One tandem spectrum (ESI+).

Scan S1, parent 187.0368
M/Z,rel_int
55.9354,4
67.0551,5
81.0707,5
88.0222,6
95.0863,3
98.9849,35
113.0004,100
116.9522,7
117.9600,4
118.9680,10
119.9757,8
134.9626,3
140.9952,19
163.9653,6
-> Composition C9H8NaO3+; not identified further. This ion alone may not settle the call. It comes off at 30 s.
Peak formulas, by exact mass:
  67.0551: C5H7+

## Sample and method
Organism or sample type: Mus musculus
MS platform: Q Exactive Plus
Sample metadata: treatment: uninfected control; extract: methanol-water then dichloromethane-methanol; method: C8 reverse phase, positive polarity, ddMS2, Q Exactive Plus; material: lung tissue; health: healthy
Dataset: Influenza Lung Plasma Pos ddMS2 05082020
